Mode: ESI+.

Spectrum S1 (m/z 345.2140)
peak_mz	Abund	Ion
70.066	99	C4H8N+
72.082	42	C4H10N+
84.082	73	C5H10N+
86.097	47	C5H12N+
116.071	88	C5H10NO2+
129.103	41	C6H13N2O+
148.113	65	C10H14N+
158.093	76	C6H12N3O2+
175.120	98	C6H15N4O2+
264.171	138	C14H22N3O2+
292.166	147	C15H22N3O3+
327.196	47
328.188	40	C15H26N3O5+
345.214	999	precursor
Call: C15H29N4O5+; most likely C15H28N4O5 as [M+H]+. No structure assigned. Class: Carboxylic acids and derivatives. Confidence 0.99. Retention time: 9.3 min.
Structure candidates for C15H28N4O5 [M+H]+, most likely first: N=C(N)NCCCC(NC(=O)CCCCCCCC(=O)O)C(=O)O (in silico) 21%; something else 79%

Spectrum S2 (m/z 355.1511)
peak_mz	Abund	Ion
70.066	334	C4H8N+
72.082	326	C4H10N+
84.082	999	C5H10N+
86.097	204	C5H12N+
110.072	115
116.071	174	C5H10NO2+
124.113	824	C8H14N+
128.071	197	C6H10NO2+
130.087	169	C6H12NO2+
141.139	507	C8H17N2+
168.103	105	C9H14NO2+
213.124	862	C10H17N2O3+
222.113	105	C12H16NO3+
292.119	172	C15H18NO5+
Call: Formula only (level 4): C16H22N2O7, [M+H]+. Retention time: 9.4 min.

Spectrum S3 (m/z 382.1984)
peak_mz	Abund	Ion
70.066	240	C4H8N+
72.082	95	C4H10N+
84.082	366	C5H10N+
86.097	153	C5H12N+
110.072	140	C5H8N3+
116.071	121	C5H10NO2+
130.087	93	C6H12NO2+
139.051	90	C6H7N2O2+
156.077	89	C6H10N3O2+
223.108	160	C11H15N2O3+
268.130	205	C12H18N3O4+
318.182	107	C17H24N3O3+
336.193	999	C17H26N3O4+
382.198	669	precursor
Call: C18H28N3O6+; most likely C18H27N3O6 as [M+H]+. No structure assigned. Confidence 0.96. Retention time: 9.4 min.

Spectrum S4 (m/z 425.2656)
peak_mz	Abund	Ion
70.066	999	C4H8N+
72.082	214	C4H10N+
84.082	243	C5H10N+
86.097	215	C5H12N+
88.076	228	C4H10NO+
116.071	227	C5H10NO2+
213.124	333	C10H17N2O3+
215.140	143	C10H19N2O3+
233.129	203	C13H17N2O2+
234.113	149	C13H16NO3+
251.140	149	C13H19N2O3+
267.139	201
312.193	154
353.224	196	C22H29N2O2+
Call: C22H37N2O6+; most likely C22H36N2O6 as [M+H]+. No structure assigned. Confidence 0.83. Retention time: 9.4 min.

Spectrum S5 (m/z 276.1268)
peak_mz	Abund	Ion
84.082	34
91.055	35
93.071	112	C7H9+
117.070	82	C9H9+
121.065	148	C8H9O+
135.081	418	C9H11O+
153.091	192	C9H13O2+
163.076	826	C10H11O2+
181.086	999	C10H13O3+
199.097	470	C10H15O4+
213.059	40	C10H13O3S+
216.160	69	C11H22NO3+
241.090	34
259.100	347	C12H19O4S+
Call: The ion is C12H22NO4S+. Confidence 0.99. Retention time: 9.4 min.

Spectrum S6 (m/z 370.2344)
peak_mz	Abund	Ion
70.066	46	C4H8N+
84.082	63	C5H10N+
86.097	39	C5H12N+
95.061	45	C5H7N2+
110.072	315	C5H8N3+
112.088	55	C5H10N3+
116.071	25	C5H10NO2+
128.071	45	C6H10NO2+
156.077	250	C6H10N3O2+
164.071	24	C9H10NO2+
285.010	19
324.229	319	C17H30N3O3+
326.245	43	C17H32N3O3+
370.234	999	precursor
Call: Ion formula probably C18H32N3O5+. Class: Carboxylic acids and derivatives. Confidence 0.84. Retention time: 9.4 min.

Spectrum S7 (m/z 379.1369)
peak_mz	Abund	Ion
204.089	120
216.088	999
230.104	45
240.088	54
245.165	56
246.099	134
258.099	82
286.094	682	C13H12N5O3+
290.187	38
315.121	58	C14H15N6O3+
333.131	45	C14H17N6O4+
347.111	52	C14H15N6O5+
361.126	46	C15H17N6O5+
379.136	213	precursor
Call: C15H19N6O6+; most likely C15H18N6O6 as [M+H]+. No structure assigned. Confidence 0.91. Retention time: 9.4 min.
Structure candidates for C15H18N6O6 [M+H]+, most likely first: COC(=O)NC(C(=O)O)C(O)Cc1c(C)nc2n(C)c3nc[nH]c3c(=O)n12 (in silico) 22%; something else 78%

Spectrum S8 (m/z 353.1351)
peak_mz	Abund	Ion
70.066	69	C4H8N+
84.082	130	C5H10N+
86.097	48	C5H12N+
229.098	48	C13H13N2O2+
243.113	145	C14H15N2O2+
244.097	48	C14H14NO3+
257.093	81	C14H13N2O3+
271.108	999	C15H15N2O3+
272.090	64
289.120	43	C15H17N2O4+
290.103	126	C15H16NO5+
299.104	207	C16H15N2O4+
306.098	123	C15H16NO6+
317.114	111	C16H17N2O5+
Call: The ion is C16H21N2O7+. Confidence 0.93. Retention time: 9.4 min.

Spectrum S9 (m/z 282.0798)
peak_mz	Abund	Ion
61.012	22	C2H5S+
70.066	22	C4H8N+
72.082	9
84.082	41	C5H10N+
86.097	26	C5H12N+
110.072	8
116.071	15	C5H10NO2+
120.081	25	C8H10N+
121.085	15
130.087	11	C6H12NO2+
188.071	110	C11H10NO2+
234.077	231	C12H12NO4+
236.074	222	C12H14NO2S+
282.080	999	precursor
Call: Ion formula probably C13H16NO4S+. Confidence 0.58. Retention time: 9.4 min.

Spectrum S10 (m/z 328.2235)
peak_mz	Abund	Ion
70.066	149	C4H8N+
84.082	62	C5H10N+
86.097	201	C5H12N+
91.055	27
116.071	214	C5H10NO2+
119.050	44	C8H7O+
120.081	65	C8H10N+
136.076	999	C8H10NO+
166.087	55	C9H12NO2+
169.134	44	C9H17N2O+
196.134	63	C11H18NO2+
213.160	175	C11H21N2O2+
215.140	54	C10H19N2O3+
229.155	37
Call: C16H30N3O4+; most likely C16H29N3O4 as [M+H]+. No structure assigned. Confidence 0.98. Retention time: 9.4 min.

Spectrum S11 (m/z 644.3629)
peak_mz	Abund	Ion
70.066	398	C4H8N+
72.082	607	C4H10N+
86.097	399	C5H12N+
115.051	242	C4H7N2O2+
185.165	244	C10H21N2O+
187.072	334	C7H11N2O4+
200.038	340
213.160	263	C11H21N2O2+
214.119	298	C9H16N3O3+
229.119	301	C10H17N2O4+
244.093	777	C9H14N3O5+
286.141	276	C12H20N3O5+
315.167	496
343.162	999
Call: C28H50N7O10+; most likely C28H49N7O10 as [M+H]+. No structure assigned. Class: Carboxylic acids and derivatives. Confidence 0.96. Retention time: 9.4 min.

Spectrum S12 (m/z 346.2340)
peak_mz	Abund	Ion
74.061	29
84.081	30
86.097	114	C5H12N+
101.071	73	C4H9N2O+
113.108	35
128.071	37
142.086	24
142.123	25
143.118	30
155.118	130	C8H15N2O+
187.144	999	C9H19N2O2+
201.124	279	C9H17N2O3+
215.139	92	C10H19N2O3+
328.166	114
Call: C16H32N3O5+; most likely C16H31N3O5 as [M+H]+. No structure assigned. Confidence 0.97. Retention time: 9.4 min.

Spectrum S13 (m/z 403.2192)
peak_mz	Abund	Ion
70.066	54	C4H8N+
72.082	118	C4H10N+
86.097	475	C5H12N+
88.040	61	C3H6NO2+
118.087	182	C5H12NO2+
129.103	65	C6H13N2O+
143.118	999	C7H15N2O+
171.113	374	C8H15N2O2+
173.093	74	C7H13N2O3+
187.108	311	C8H15N2O3+
198.077	123	C9H12NO4+
215.103	100	C9H15N2O4+
233.114	266	C9H17N2O5+
286.141	58	C12H20N3O5+
Call: C17H31N4O7+; most likely C17H30N4O7 as [M+H]+. No structure assigned. Class: Polypeptides. Confidence 1.00. Retention time: 9.4 min.

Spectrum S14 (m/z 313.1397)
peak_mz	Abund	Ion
70.066	104	C4H8N+
84.082	764	C5H10N+
86.097	74	C5H12N+
116.071	70	C5H10NO2+
130.087	67	C6H12NO2+
134.097	602	C9H12N+
197.129	356	C10H17N2O2+
204.103	226	C12H14NO2+
209.028	153
222.113	173	C12H16NO3+
249.124	400	C13H17N2O3+
251.140	89	C13H19N2O3+
267.135	999	C13H19N2O4+
313.141	252	precursor
Call: Ion formula probably C14H21N2O6+. Confidence 0.58. Retention time: 9.4 min.
Structure candidates for C14H17NO6 [M+NH4]+, most likely first: 2-[[(1R)-1-carboxy-2-phenylethyl]amino]pentanedioic acid, O=C(O)CCC(NC(Cc1ccccc1)C(=O)O)C(=O)O 12%; something else 88%

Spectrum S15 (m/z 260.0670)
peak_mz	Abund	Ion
70.066	22
74.061	51
84.082	57
86.097	38
110.072	17
120.081	17
157.064	16
198.067	59	C11H8N3O+
214.062	131	C11H8N3O2+
232.072	999	C11H10N3O3+
233.076	37
242.057	46	C12H8N3O3+
242.176	25
260.067	759	precursor
Call: C12H10N3O4+; most likely C12H9N3O4 as [M+H]+. No structure assigned. Confidence 0.86. Retention time: 9.4 min.

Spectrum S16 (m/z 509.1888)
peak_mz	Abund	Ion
70.066	76	C4H8N+
86.097	30
88.040	16
116.071	319	C5H10NO2+
119.050	16
136.076	999	C8H10NO+
158.045	61	C6H8NO4+
185.056	42	C7H9N2O4+
203.067	40	C7H11N2O5+
231.061	153	C8H11N2O6+
237.099	20
279.134	70	C14H19N2O4+
281.088	24
348.120	18
Call: C22H29N4O10+; most likely C22H28N4O10 as [M+H]+. No structure assigned. Confidence 0.99. Retention time: 9.4 min.
Structure candidates for C22H28N4O10 [M+H]+, most likely first: NC(CC(=O)O)C(=O)NC(CC(=O)O)C(=O)NC(Cc1ccc(O)cc1)C(=O)N1CCCC1C(=O)O (in silico) 22%; something else 78%

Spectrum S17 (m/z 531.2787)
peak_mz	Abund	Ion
70.066	247	C4H8N+
72.082	999	C4H10N+
84.082	99	C5H10N+
86.097	850	C5H12N+
101.072	192	C4H9N2O+
116.071	100	C5H10NO2+
171.113	173	C8H15N2O2+
173.056	178	C6H9N2O4+
190.083	70	C6H12N3O4+
201.124	77	C9H17N2O3+
244.130	213	C10H18N3O4+
260.161	83	C11H22N3O4+
272.125	367	C11H18N3O5+
301.115	85	C11H17N4O6+
Call: C22H39N6O9+; most likely C22H38N6O9 as [M+H]+. No structure assigned. Class: Carboxylic acids and derivatives. Confidence 0.93. Retention time: 9.5 min.

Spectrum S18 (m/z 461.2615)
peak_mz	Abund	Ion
70.066	540	C4H8N+
72.082	523	C4H10N+
74.061	760	C3H8NO+
84.082	261	C5H10N+
86.097	999	C5H12N+
132.102	268	C6H14NO2+
147.045	283	C9H7O2+
173.129	271	C8H17N2O2+
183.114	420	C9H15N2O2+
187.145	700	C9H19N2O2+
201.124	821	C9H17N2O3+
215.140	419	C10H19N2O3+
229.119	359	C10H17N2O4+
233.150	484	C10H21N2O4+
Call: C20H37N4O8+; most likely C20H36N4O8 as [M+H]+. No structure assigned. Confidence 0.98. Retention time: 9.5 min.
Structure candidates for C20H36N4O8 [M+H]+, most likely first: CC(C)CC(NC(=O)C(NC(=O)C(NC(=O)C(N)CCC(=O)O)C(C)C)C(C)O)C(=O)O (in silico) 8%; CCC(C)C(NC(=O)C(NC(=O)C(NC(=O)C(N)CCC(=O)O)C(C)C)C(C)O)C(=O)O (in silico) 3%; something else 89%

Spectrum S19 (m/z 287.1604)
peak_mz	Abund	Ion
70.066	65	C4H8N+
84.082	93	C5H10N+
85.040	999	C3H5N2O+
86.097	50	C5H12N+
99.056	53	C4H7N2O+
114.067	143
139.112	64	C9H15O+
174.088	73
185.118	79	C10H17O3+
208.134	56	C12H18NO2+
209.117	89
251.140	208	C13H19N2O3+
269.150	147	C13H21N2O4+
287.161	358	precursor
Call: Ion formula probably C13H23N2O5+. Confidence 0.72. Retention time: 9.5 min.

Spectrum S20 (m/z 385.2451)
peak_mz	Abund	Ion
70.066	999	C4H8N+
72.082	143	C4H10N+
84.082	129	C5H10N+
86.097	148	C5H12N+
110.072	59	C5H8N3+
114.067	27
116.071	98	C5H10NO2+
129.103	153	C6H13N2O+
130.087	35
143.118	73	C7H15N2O+
156.077	40
183.150	50	C10H19N2O+
215.140	340	C10H19N2O3+
229.155	704	C11H21N2O3+
Call: C18H33N4O5+; most likely C18H32N4O5 as [M+H]+. No structure assigned. Class: Polypeptides. Confidence 0.99. Retention time: 9.5 min.
Structure candidates for C18H32N4O5 [M+H]+, most likely first: CC(C)CC(NC(=O)C1CCCN1C(=O)CNC(=O)C(N)C(C)C)C(=O)O (in silico) 4%; CCC(C)C(NC(=O)C1CCCN1C(=O)CNC(=O)C(N)C(C)C)C(=O)O (in silico) 4%; CCC(C)C(NC(=O)C1CCCN1C(=O)C(NC(=O)CN)C(C)C)C(=O)O (in silico) 3%; something else 89%

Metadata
Source given for the study: C57BL/6
MS platform: Q-Exactive
Preparation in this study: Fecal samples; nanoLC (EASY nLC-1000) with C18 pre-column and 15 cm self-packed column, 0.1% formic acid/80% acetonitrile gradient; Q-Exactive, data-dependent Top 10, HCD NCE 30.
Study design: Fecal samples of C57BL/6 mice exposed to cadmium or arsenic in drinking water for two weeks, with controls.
Method: nanoLC Q-Exactive positive DDA
Project: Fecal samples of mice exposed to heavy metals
